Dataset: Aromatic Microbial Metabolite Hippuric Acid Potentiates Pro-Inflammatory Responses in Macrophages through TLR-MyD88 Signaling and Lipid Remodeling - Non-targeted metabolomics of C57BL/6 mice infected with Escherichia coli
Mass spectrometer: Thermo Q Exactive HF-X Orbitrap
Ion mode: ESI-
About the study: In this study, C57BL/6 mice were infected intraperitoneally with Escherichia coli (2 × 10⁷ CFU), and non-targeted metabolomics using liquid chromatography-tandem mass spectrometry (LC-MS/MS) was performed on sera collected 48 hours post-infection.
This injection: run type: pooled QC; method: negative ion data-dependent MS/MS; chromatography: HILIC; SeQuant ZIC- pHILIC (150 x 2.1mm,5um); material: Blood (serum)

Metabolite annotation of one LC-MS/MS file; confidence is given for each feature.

{"spectrum_id": 1, "ce": 40, "precursor_charge": "1-", "precursor_mz": 181.0720, "retention_time_s": 491, "mz": [59.0137,69.0344,71.0139,73.0294,78.9590,83.0138,85.0295,89.0244,90.9235,97.0293,101.0245,113.0244,119.0350,131.0340,163.0614,181.0719], "intensity": [58.0,3.0,64.4,24.6,5.9,6.4,12.0,39.9,2.9,3.8,49.8,8.3,6.9,4.0,7.7,100.0], "ann": ["C2H3O2-","C4H5O-","C3H3O2-","C3H5O2-","","C4H3O2- loss of C2H10O4","C4H5O2- loss of C2H8O4","C3H5O3- loss of C3H8O3","","C5H5O2- loss of CH8O4","C4H5O3- loss of C2H8O3","C5H5O3- loss of CH8O3","C4H7O4- loss of C2H6O2","C5H7O4- loss of CH6O2","C6H11O5- loss of H2O","C6H13O6- precursor"]}
Result: [M-H]- of C6H14O6. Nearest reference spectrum Mannitol, OCC(O)C(O)C(O)C(O)CO; the fit is partial, so an isomer is as likely.

{"spectrum_id": 2, "ce": 40, "precursor_charge": "1-", "precursor_mz": 101.0244, "retention_time_s": 493, "mz": [55.0184,56.9954,59.0135,73.0294,74.8802,101.0246], "intensity": [63.4,59.2,65.1,100.0,51.8,57.6], "ann": ["C3H3O- loss of CH2O2","","C2H3O2- loss of C2H2O","C3H5O2- loss of CO","","C4H5O3- precursor"]}
Result: Ion formula C4H5O3-; adduct and structure open. May be an in-source fragment.

{"spectrum_id": 3, "ce": 40, "precursor_charge": "1-", "precursor_mz": 191.0200, "retention_time_s": 499, "mz": [55.0188,57.0344,59.0137,67.0189,71.0139,72.9929,83.0137,85.0294,87.0088,89.0244,99.0087,99.9260,101.0245,111.0086,129.0192,150.0244], "intensity": [2.1,13.5,15.4,2.8,25.5,2.4,8.0,4.5,100.0,5.2,8.1,13.1,18.7,4.3,6.6,2.0], "ann": ["","C3H5O-","C2H3O2-","","C3H3O2-","","C4H3O2-","C4H5O2-","C3H3O3-","C3H5O3-","C4H3O3- loss of C2H4O4","","C4H5O3- loss of C2H2O4","C5H3O3- loss of CH4O4","C5H5O4- loss of CH2O3",""]}
Result: Ion formula C6H7O7-; adduct and structure open.

{"spectrum_id": 4, "ce": 40, "precursor_charge": "1-", "precursor_mz": 170.9970, "retention_time_s": 499, "mz": [59.0137,78.9590,96.9600,109.0661,127.0765,160.9993,165.8019,170.9971], "intensity": [5.7,6.9,64.8,3.0,14.5,3.0,2.9,100.0], "ann": ["C2H3O2-","","HO4S- loss of C3H6O2","","","","","C3H7O6S- precursor"]}
Result: Ion formula C3H7O6S-; adduct and structure open. Class: Organic sulfuric acids and derivatives.

{"spectrum_id": 5, "ce": 40, "precursor_charge": "1-", "precursor_mz": 147.0300, "retention_time_s": 500, "mz": [59.0136,71.0137,87.0091,104.0462,147.0287], "intensity": [100.0,35.5,44.5,31.6,47.7], "ann": ["C2H3O2- loss of C3H4O3","C3H3O2- loss of C2H4O3","C3H3O3- loss of C2H4O2","","C5H7O5- precursor"]}
Result: Ion formula C5H7O5-; adduct and structure open.

{"spectrum_id": 6, "ce": 40, "precursor_charge": "1-", "precursor_mz": 85.0296, "retention_time_s": 505, "mz": [55.0188,57.0345,85.0296], "intensity": [100.0,72.7,86.8], "ann": ["C3H3O- loss of CH2O","C3H5O- loss of CO","C4H5O2- precursor"]}
Result: C4H5O2-; most likely C4H6O2 as [M-H]-. No structure assigned.
Ranked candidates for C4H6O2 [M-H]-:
Methacrylic acid, C=C(C)C(=O)O, p=18%
1,4-Butynediol, OCC#CCO, p=17%
Crotonic acid, CC=CC(=O)O, p=12%
buta-2,3-diene-1,2-diol, C=C=C(O)CO, p=7%
Cyclopropane carboxylic acid, O=C(O)C1CC1, p=5%
something else, p=41%

{"spectrum_id": 7, "ce": 40, "precursor_charge": "1-", "precursor_mz": 165.0406, "retention_time_s": 509, "mz": [59.0135,71.0138,72.9931,75.0088,85.0296,87.0087,93.0013,99.0085,121.0295,121.9998,129.0189,136.0530,147.0297,147.8931,149.0096,165.0407], "intensity": [11.5,14.1,6.9,100.0,4.2,6.9,2.7,5.2,37.0,3.3,15.6,3.4,6.5,2.9,68.3,80.9], "ann": ["C2H3O2-","C3H3O2- loss of C2H6O4","C2HO3- loss of C3H8O3","C2H3O3- loss of C3H6O3","C4H5O2- loss of CH4O4","C3H3O3- loss of C2H6O3","","C4H3O3- loss of CH6O3","","","C5H5O4- loss of 2 H2O","","C5H7O5- loss of H2O","","C4H5O6- loss of CH4","C5H9O6- precursor"]}
Result: Ion formula C5H9O6-; adduct and structure open.

{"spectrum_id": 8, "ce": 40, "precursor_charge": "1-", "precursor_mz": 191.0199, "retention_time_s": 509, "mz": [55.0186,57.0344,59.0137,67.0189,71.0140,72.9931,75.0087,83.0139,85.0296,87.0088,89.0242,99.0087,99.9256,101.0245,111.0087,117.0191,129.0196,147.0300], "intensity": [4.7,14.7,12.7,3.1,23.8,3.4,4.0,8.7,3.3,100.0,7.4,7.6,6.8,21.9,7.4,2.7,8.3,2.9], "ann": ["C3H3O-","C3H5O-","C2H3O2-","","C3H3O2-","","C2H3O3-","C4H3O2-","","C3H3O3-","C3H5O3-","C4H3O3- loss of C2H4O4","","C4H5O3- loss of C2H2O4","C5H3O3- loss of CH4O4","","C5H5O4- loss of CH2O3",""]}
Result: Ion formula C6H7O7-; adduct and structure open.

{"spectrum_id": 9, "ce": 40, "precursor_charge": "1-", "precursor_mz": 249.0224, "retention_time_s": 511, "mz": [51.8984,79.9574,79.9622,81.9534,124.0075,126.0032], "intensity": [3.4,11.5,3.2,7.2,100.0,92.4], "ann": ["","","","","C2H6NO3S-",""]}
Result: Ion formula C4H13N2O6S2-; adduct and structure open. Another ion of the same compound would help confirm this.

{"spectrum_id": 10, "ce": 40, "precursor_charge": "1-", "precursor_mz": 171.0065, "retention_time_s": 512, "mz": [78.9591,96.9600,96.9692,127.0766], "intensity": [100.0,23.5,5.9,5.2], "ann": ["O3P- loss of C3H8O3","","H2O4P- loss of C3H6O2",""]}
Result: C3H8O6P-; most likely C3H9O6P as [M-H]-. No structure assigned.
Ranked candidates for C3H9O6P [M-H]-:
Glycerol 3-phosphate, O=P(O)(O)OCC(O)CO, p=26%
Glycerol 2-phosphate, O=P(O)(O)OC(CO)CO, p=23%
something else, p=51%

{"spectrum_id": 11, "ce": 40, "precursor_charge": "1-", "precursor_mz": 318.0961, "retention_time_s": 514, "mz": [60.9931,78.9592,96.9697,122.9850,125.0011,125.0860,152.9964,171.0067,197.0225,218.9625,226.0493], "intensity": [18.9,68.8,13.4,7.9,17.8,5.7,16.2,100.0,20.5,5.0,8.2], "ann": ["CHO3-","O3P-","H2O4P-","C2H4O4P-","C2H6O4P-","","C3H6O5P-","C3H8O6P-","C5H10O6P-","","C6H13NO6P- loss of C3H8O3"]}
Result: C9H21NO9P- fits the precursor and fragments; [M+HCOO]- of C8H20NO7P. Structure not assigned.

{"spectrum_id": 12, "ce": 40, "precursor_charge": "1-", "precursor_mz": 256.0958, "retention_time_s": 514, "mz": [78.9591,96.9695,152.9961,171.0062,182.0591,256.0960], "intensity": [100.0,4.4,11.0,7.3,34.0,72.3], "ann": ["O3P- metaphosphate","H2O4P- dihydrogen phosphate","C3H6O5P- glycerophosphate minus water","C3H8O6P- loss of C5H11N","C5H13NO4P- (piece *OP(=O)([O-])OCC[N+](C)(C)C)","C8H19NO6P- precursor"]}
Result: Level 2: Glycero-3-phosphocholine | C8H20NO6P | [M-H]- | C[N+](C)(C)CCOP(=O)([O-])OCC(O)CO

{"spectrum_id": 13, "ce": 40, "precursor_charge": "1-", "precursor_mz": 239.1153, "retention_time_s": 515, "mz": [58.0296,70.0887,85.0660,87.0562,126.0925,147.9822,151.0511,166.0990,168.0781,195.1244,208.1155,223.0288,239.1152], "intensity": [30.4,3.1,6.6,8.1,24.5,2.7,9.2,22.4,100.0,3.1,2.7,15.8,73.0], "ann": ["C2H4NO-","","","C3H7N2O-","","","C7H7N2O2- (piece *C(Cc1cncn1C)C(=O)O)","C8H12N3O- loss of C2H3NO2","C7H10N3O2- loss of C3H5NO","C9H15N4O- loss of CO2","","","C10H15N4O3- precursor"]}
Result: C10H16N4O3, seen as [M-H]-. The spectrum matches Anserine, Cn1cncc1CC(N=C(O)CCN)C(=O)O (MSI level 2).

{"spectrum_id": 14, "ce": 40, "precursor_charge": "1-", "precursor_mz": 85.0295, "retention_time_s": 516, "mz": [53.9493,55.0188,57.0344,59.9635,85.0295], "intensity": [7.9,100.0,75.5,8.6,96.1], "ann": ["","C3H3O- loss of CH2O","C3H5O- loss of CO","","C4H5O2- precursor"]}
Result: C4H5O2-; most likely C4H6O2 as [M-H]-. No structure assigned.
Ranked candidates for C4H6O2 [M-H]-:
Methacrylic acid, C=C(C)C(=O)O, p=24%
3-methyl-2H-oxet-4-ol, CC1=C(O)OC1, p=9%
Cyclopropane carboxylic acid, O=C(O)C1CC1, p=6%
something else, p=61%

{"spectrum_id": 15, "ce": 40, "precursor_charge": "1-", "precursor_mz": 235.1707, "retention_time_s": 519, "mz": [178.1007,190.8490,205.1235,220.1472,235.1714], "intensity": [3.7,6.7,10.3,100.0,9.2], "ann": ["","","C13H17O2- loss of C2H6","C14H20O2-•","C15H23O2- precursor"]}
Result: C15H23O2-; most likely C15H24O2 as [M-H]-. No structure assigned. Class: Phenols.
Ranked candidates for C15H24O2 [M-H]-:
2,6-di-tert-butyl-4-methoxyphenol, COc1cc(C(C)(C)C)c(O)c(C(C)(C)C)c1, p=31%
2,5-Di-tert-butyl-4-methoxyphenol, COc1cc(C(C)(C)C)c(O)cc1C(C)(C)C, p=16%
something else, p=53%

{"spectrum_id": 16, "ce": 40, "precursor_charge": "1-", "precursor_mz": 143.0349, "retention_time_s": 519, "mz": [71.0137,85.0294,87.0086], "intensity": [100.0,78.9,58.9], "ann": ["C3H3O2- loss of C3H4O2","C4H5O2- loss of C2H2O2","C3H3O3- loss of C3H4O"]}
Result: Ion formula C6H7O4-; adduct and structure open.

{"spectrum_id": 17, "ce": 40, "precursor_charge": "1-", "precursor_mz": 191.0199, "retention_time_s": 520, "mz": [55.0187,57.0343,59.0136,67.0189,71.0138,72.9932,73.0296,75.0088,83.0138,85.0295,87.0088,89.0244,99.0086,99.9258,101.0244,111.0089,129.0196,147.0295,173.0449], "intensity": [5.3,11.6,15.0,2.7,22.2,2.3,3.8,2.2,6.5,4.0,100.0,7.0,9.5,7.2,18.4,6.5,8.8,2.1,2.1], "ann": ["","C3H5O-","C2H3O2-","","C3H3O2-","C2HO3-","C3H5O2-","","C4H3O2-","C4H5O2-","C3H3O3-","","C4H3O3- loss of C2H4O4","","","","C5H5O4- loss of CH2O3","",""]}
Result: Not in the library, but it fragments like 2-keto-3-deoxy-d-gluconic acid (O=C(O)C(=O)CC(O)C(O)CO) offset by +13.9793 = +O -H2. 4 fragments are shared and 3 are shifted. Formula C6H8O7, [M-H]-. Most simply CH2 oxidized to a carbonyl, position undetermined. The scaffold is a hypothesis.

{"spectrum_id": 18, "ce": 40, "precursor_charge": "1-", "precursor_mz": 254.9819, "retention_time_s": 525, "mz": [59.0136,61.9882,71.0139,79.9574,87.0087,96.9600,99.0087,109.9949,115.0039,124.0075,175.0250,254.9822], "intensity": [8.2,3.8,13.1,2.3,18.4,4.5,4.5,2.1,48.4,9.5,100.0,47.8], "ann": ["C2H3O2-","","C3H3O2-","","C3H3O3-","HO4S-","C4H3O3-","","C4H3O4-","","C6H7O6- loss of SO3","C6H7O9S- precursor"]}
Result: C6H7O9S-; most likely C6H8O9S as [M-H]-. No structure assigned.
Ranked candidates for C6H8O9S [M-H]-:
ascorbic acid 2-sulfate, O=C1OC(C(O)CO)C(O)=C1OS(=O)(=O)O, p=17%
Ascorbic acid 3-sulfate, O=C1OC(C(O)CO)C(OS(=O)(=O)O)=C1O, p=13%
something else, p=70%

{"spectrum_id": 19, "ce": 40, "precursor_charge": "1-", "precursor_mz": 197.0221, "retention_time_s": 526, "mz": [61.0179,75.0087,77.0131,78.9590,96.9693,99.9254,103.0750,122.9854,131.0249,152.9960,161.0359,178.8933,179.9010,182.0741,197.0227], "intensity": [2.3,10.6,4.3,100.0,3.4,4.4,2.4,25.2,3.6,85.3,2.9,33.4,2.7,2.9,26.1], "ann": ["","C2H3O3-","","O3P-","","","","C2H4O4P- loss of C3H6O2","","C3H6O5P- loss of C2H4O","","","","","C5H10O6P- precursor"]}
Result: Ion formula C5H10O6P-; adduct and structure open. Class: Glycerophospholipids.

{"spectrum_id": 20, "ce": 40, "precursor_charge": "1-", "precursor_mz": 195.0511, "retention_time_s": 528, "mz": [57.0344,59.0137,71.0140,72.9929,75.0088,85.0297,87.0087,89.0243,99.0088,111.0085,116.9283,129.0193,159.0300,159.8927,176.8954,177.0405,177.9030,195.0512], "intensity": [4.8,21.6,11.1,4.6,100.0,7.9,12.5,4.0,31.9,3.7,7.9,39.5,21.1,6.0,75.0,3.1,7.7,95.7], "ann": ["C3H5O-","C2H3O2-","C3H3O2-","C2HO3-","C2H3O3-","C4H5O2-","C3H3O3-","C3H5O3-","C4H3O3- loss of C2H8O4","C5H3O3- loss of CH8O4","","C5H5O4- loss of CH6O3","C6H7O5- loss of 2 H2O","","","C6H9O6- loss of H2O","","C6H11O7- precursor"]}
Result: Tentative: Gluconic acid (C6H12O7, [M-H]-), C(O)(C(O)C(=O)O)C(O)C(O)CO, or a close isomer.

{"spectrum_id": 21, "ce": 40, "precursor_charge": "1-", "precursor_mz": 102.0560, "retention_time_s": 529, "mz": [56.0220,73.0294,96.1129,102.0561], "intensity": [26.4,83.1,19.3,100.0], "ann": ["","C3H5O2- loss of CH3N","","C4H8NO2- precursor"]}
Result: C4H8NO2-; most likely C4H9NO2 as [M-H]-. No structure assigned.
Ranked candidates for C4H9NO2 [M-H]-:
3-aminoisobutanoic acid, CC(CN)C(=O)O, p=14%
something else, p=86%

{"spectrum_id": 22, "ce": 40, "precursor_charge": "1-", "precursor_mz": 209.0304, "retention_time_s": 530, "mz": [57.0345,59.0138,71.0138,75.0089,87.0088,111.0092,124.0078,129.0191,147.0300,191.0201], "intensity": [15.0,7.8,7.2,7.5,100.0,7.2,9.2,26.8,16.0,8.4], "ann": ["C3H5O-","C2H3O2-","C3H3O2-","C2H3O3-","C3H3O3-","C5H3O3- loss of CH6O5","","C5H5O4- loss of CH4O4","C5H7O5- loss of CH2O3","C6H7O7- loss of H2O"]}
Result: Ion formula C6H9O8-; adduct and structure open.
